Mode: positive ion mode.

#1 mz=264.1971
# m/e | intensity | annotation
91.1004 | 5 | 
150.0905 | 5 | C9H12NO+
167.8080 | 5 | 
213.0819 | 5 | 
222.1847 | 27 | C14H24NO+ (loss of C2H2O)
223.1689 | 10 | C14H23O2+ (loss of C2H3N)
246.1835 | 5 | C16H24NO+ (loss of H2O)
264.1947 | 100 | C16H26NO2+ precursor
The ion is C16H26NO2+. Estimated probability 0.97. Eluted at 2051 s.

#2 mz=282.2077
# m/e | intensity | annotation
71.0499 | 9 | C4H7O+
150.0906 | 8 | C9H12NO+
175.1484 | 10 | C13H19+
218.1904 | 8 | C15H24N+ (loss of CH2O2 + H2O)
236.1638 | 20 | C14H22NO2+ (loss of C2H6O)
240.1967 | 9 | C14H26NO2+ (loss of C2H2O)
246.1846 | 100 | C16H24NO+ (loss of 2 H2O)
264.1597 | 14 | 
264.1946 | 36 | C16H26NO2+ (loss of H2O)
282.2050 | 12 | C16H28NO3+ precursor
Ion C16H28NO3+, likely [M+H]+ of C16H27NO3; structure open. Estimated probability 0.87. Eluted at 2051 s.

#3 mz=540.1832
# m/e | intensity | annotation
309.1226 | 8 | C18H17N2O3+
331.1436 | 7 | C21H19N2O2+
349.1534 | 9 | C21H21N2O3+
351.1320 | 8 | C20H19N2O4+
359.1378 | 31 | C22H19N2O3+
373.1355 | 11 | 
377.1483 | 100 | C22H21N2O4+
391.1466 | 12 | 
409.1205 | 12 | 
411.1364 | 7 | C22H23N2O4S+
Ion C27H30N3O7S+, likely [M+H]+ of C27H29N3O7S; structure open. Estimated probability 0.95. Eluted at 2052 s.

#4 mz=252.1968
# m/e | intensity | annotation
77.9072 | 7 | 
79.0548 | 5 | C6H7+
81.0701 | 5 | C6H9+
93.0699 | 7 | C7H9+
109.1017 | 6 | C8H13+
121.1010 | 26 | C9H13+
135.1167 | 24 | C10H15+
191.1784 | 7 | C14H23+ (loss of CH3NO2)
234.1847 | 35 | C15H24NO+ (loss of H2O)
252.1950 | 100 | C15H26NO2+ precursor
The ion is C15H26NO2+. Estimated probability 1.00. Eluted at 2052 s.

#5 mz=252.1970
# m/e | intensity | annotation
93.0702 | 6 | C7H9+
107.0860 | 6 | C8H11+
109.1016 | 6 | C8H13+
112.1022 | 6 | 
121.1010 | 15 | C9H13+
135.1164 | 23 | C10H15+
178.1231 | 6 | C11H16NO+ (loss of C4H10O)
191.1795 | 8 | C14H23+ (loss of CH3NO2)
234.1842 | 32 | C15H24NO+ (loss of H2O)
252.1949 | 100 | C15H26NO2+ precursor
The ion is C15H26NO2+. Estimated probability 1.00. Eluted at 2053 s.

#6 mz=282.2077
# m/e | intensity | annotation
71.0499 | 14 | C4H7O+
150.0910 | 10 | C9H12NO+
175.1479 | 14 | C13H19+
176.1063 | 10 | 
194.1175 | 10 | C11H16NO2+ (loss of C5H12O)
236.1639 | 18 | C14H22NO2+ (loss of C2H6O)
246.1845 | 100 | C16H24NO+ (loss of 2 H2O)
264.1582 | 10 | 
264.1948 | 36 | C16H26NO2+ (loss of H2O)
282.2063 | 15 | C16H28NO3+ precursor
Ion C16H28NO3+, likely [M+H]+ of C16H27NO3; structure open. Estimated probability 0.86. Eluted at 2053 s.

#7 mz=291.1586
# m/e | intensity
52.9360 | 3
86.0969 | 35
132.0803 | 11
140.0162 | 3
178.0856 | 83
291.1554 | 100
No annotation. Eluted at 2053 s.

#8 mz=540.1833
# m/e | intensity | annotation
130.0497 | 7 | C5H8NO3+
331.1421 | 7 | C21H19N2O2+
349.1524 | 10 | C21H21N2O3+
351.1329 | 7 | C20H19N2O4+
359.1377 | 30 | C22H19N2O3+
373.1357 | 9 | 
377.1481 | 100 | C22H21N2O4+
391.1468 | 13 | 
409.1208 | 16 | 
411.1365 | 8 | C22H23N2O4S+
Ion C27H30N3O7S+, likely [M+H]+ of C27H29N3O7S; structure open. Estimated probability 0.95. Eluted at 2054 s.

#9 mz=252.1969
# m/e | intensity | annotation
67.0550 | 7 | C5H7+
95.0860 | 5 | C7H11+
109.1015 | 7 | C8H13+
121.1012 | 17 | C9H13+
135.1167 | 21 | C10H15+
178.1220 | 5 | C11H16NO+ (loss of C4H10O)
191.1792 | 8 | C14H23+ (loss of CH3NO2)
232.2303 | 5 | 
234.1847 | 25 | C15H24NO+ (loss of H2O)
252.1949 | 100 | C15H26NO2+ precursor
The ion is C15H26NO2+. Estimated probability 1.00. Eluted at 2055 s.

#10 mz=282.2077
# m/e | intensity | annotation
71.0498 | 14 | C4H7O+
91.8844 | 9 | 
175.1469 | 11 | C13H19+
194.1164 | 12 | C11H16NO2+ (loss of C5H12O)
218.1904 | 8 | C15H24N+ (loss of CH2O2 + H2O)
236.1631 | 26 | C14H22NO2+ (loss of C2H6O)
246.1845 | 100 | C16H24NO+ (loss of 2 H2O)
264.1587 | 10 | 
264.1948 | 38 | C16H26NO2+ (loss of H2O)
282.2068 | 10 | C16H28NO3+ precursor
Ion C16H28NO3+, likely [M+H]+ of C16H27NO3; structure open. Estimated probability 0.86. Eluted at 2055 s.

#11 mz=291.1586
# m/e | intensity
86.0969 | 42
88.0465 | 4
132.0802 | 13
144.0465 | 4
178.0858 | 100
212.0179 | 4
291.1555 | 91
Unassigned. Eluted at 2055 s.

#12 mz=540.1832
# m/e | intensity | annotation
309.1231 | 7 | C18H17N2O3+
331.1429 | 7 | C21H19N2O2+
349.1537 | 9 | C21H21N2O3+
351.1319 | 7 | C20H19N2O4+
359.1382 | 29 | C22H19N2O3+
373.1358 | 9 | 
377.1482 | 100 | C22H21N2O4+
391.1464 | 12 | 
409.1210 | 14 | 
411.1358 | 8 | C22H23N2O4S+
Ion C27H30N3O7S+, likely [M+H]+ of C27H29N3O7S; structure open. Estimated probability 0.95. Eluted at 2056 s.

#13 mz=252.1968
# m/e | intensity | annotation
95.0858 | 10 | C7H11+
109.1017 | 7 | C8H13+
121.1012 | 25 | C9H13+
135.1165 | 26 | C10H15+
158.8517 | 5 | 
189.1614 | 5 | 
191.1789 | 11 | C14H23+ (loss of CH3NO2)
206.1896 | 6 | C14H24N+ (loss of CH2O2)
234.1848 | 32 | C15H24NO+ (loss of H2O)
252.1951 | 100 | C15H26NO2+ precursor
The ion is C15H26NO2+. Estimated probability 1.00. Eluted at 2056 s.

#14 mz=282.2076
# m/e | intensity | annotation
71.0497 | 15 | C4H7O+
150.0913 | 8 | C9H12NO+
175.1474 | 18 | C13H19+
194.1166 | 10 | C11H16NO2+ (loss of C5H12O)
203.1787 | 9 | C15H23+ (loss of CH5NO3)
236.1635 | 28 | C14H22NO2+ (loss of C2H6O)
246.1845 | 100 | C16H24NO+ (loss of 2 H2O)
264.1594 | 15 | 
264.1942 | 44 | C16H26NO2+ (loss of H2O)
282.2049 | 16 | C16H28NO3+ precursor
Ion C16H28NO3+, likely [M+H]+ of C16H27NO3; structure open. Estimated probability 0.87. Eluted at 2056 s.

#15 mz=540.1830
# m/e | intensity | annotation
309.1231 | 7 | C18H17N2O3+
331.1437 | 7 | C21H19N2O2+
349.1534 | 10 | C21H21N2O3+
351.1322 | 8 | C20H19N2O4+
359.1379 | 32 | C22H19N2O3+
373.1353 | 10 | 
377.1483 | 100 | C22H21N2O4+
391.1477 | 12 | 
409.1206 | 15 | 
435.1335 | 7 | 
Ion C27H30N3O7S+, likely [M+H]+ of C27H29N3O7S; structure open. Estimated probability 0.95. Eluted at 2057 s.

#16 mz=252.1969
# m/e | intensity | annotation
71.9712 | 4 | 
121.1012 | 19 | C9H13+
130.1287 | 5 | 
135.1164 | 17 | C10H15+
180.8615 | 5 | 
191.1788 | 9 | C14H23+ (loss of CH3NO2)
234.1221 | 5 | 
234.1842 | 36 | C15H24NO+ (loss of H2O)
252.1949 | 100 | C15H26NO2+ precursor
The ion is C15H26NO2+. Estimated probability 1.00. Eluted at 2057 s.

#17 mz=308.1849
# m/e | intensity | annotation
54.0266 | 5 | 
99.9236 | 6 | 
251.1523 | 8 | 
290.1718 | 43 | C15H25NNaO3+ (loss of H2O)
308.1824 | 100 | C15H27NNaO4+ precursor
The ion is C15H27NNaO4+. This ion alone may not settle the call. Estimated probability 0.91. Eluted at 2058 s.

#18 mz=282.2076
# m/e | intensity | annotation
70.0294 | 13 | C3H4NO+
71.0499 | 22 | C4H7O+
175.1475 | 15 | C13H19+
176.1068 | 16 | 
194.1164 | 17 | C11H16NO2+ (loss of C5H12O)
236.1647 | 41 | C14H22NO2+ (loss of C2H6O)
246.1844 | 100 | C16H24NO+ (loss of 2 H2O)
264.1585 | 21 | 
264.1951 | 47 | C16H26NO2+ (loss of H2O)
282.2056 | 18 | C16H28NO3+ precursor
Ion C16H28NO3+, likely [M+H]+ of C16H27NO3; structure open. Estimated probability 0.85. Eluted at 2058 s.

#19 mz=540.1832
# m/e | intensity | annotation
309.1217 | 8 | C18H17N2O3+
331.1425 | 8 | C21H19N2O2+
349.1540 | 11 | C21H21N2O3+
351.1337 | 8 | 
359.1382 | 32 | C22H19N2O3+
373.1356 | 13 | 
377.1483 | 100 | C22H21N2O4+
391.1463 | 14 | 
409.1196 | 16 | 
411.1362 | 8 | C22H23N2O4S+
Ion C27H30N3O7S+, likely [M+H]+ of C27H29N3O7S; structure open. Estimated probability 0.95. Eluted at 2058 s.

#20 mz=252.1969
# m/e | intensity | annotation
67.0551 | 8 | C5H7+
81.0707 | 8 | C6H9+
95.0859 | 6 | C7H11+
107.0862 | 6 | C8H11+
109.1011 | 8 | C8H13+
121.1011 | 27 | C9H13+
135.1163 | 25 | C10H15+
191.1790 | 11 | C14H23+ (loss of CH3NO2)
234.1844 | 45 | C15H24NO+ (loss of H2O)
252.1947 | 100 | C15H26NO2+ precursor
The ion is C15H26NO2+. Estimated probability 1.00. Eluted at 2059 s.

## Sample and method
Species: Streptomyces coelicolor
MS platform: Diones UltiMate 3000
Preparation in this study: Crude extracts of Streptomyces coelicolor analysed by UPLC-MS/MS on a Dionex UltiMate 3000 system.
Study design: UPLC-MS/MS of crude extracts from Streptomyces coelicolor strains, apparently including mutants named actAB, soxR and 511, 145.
Study: Streptomyces data August 2019
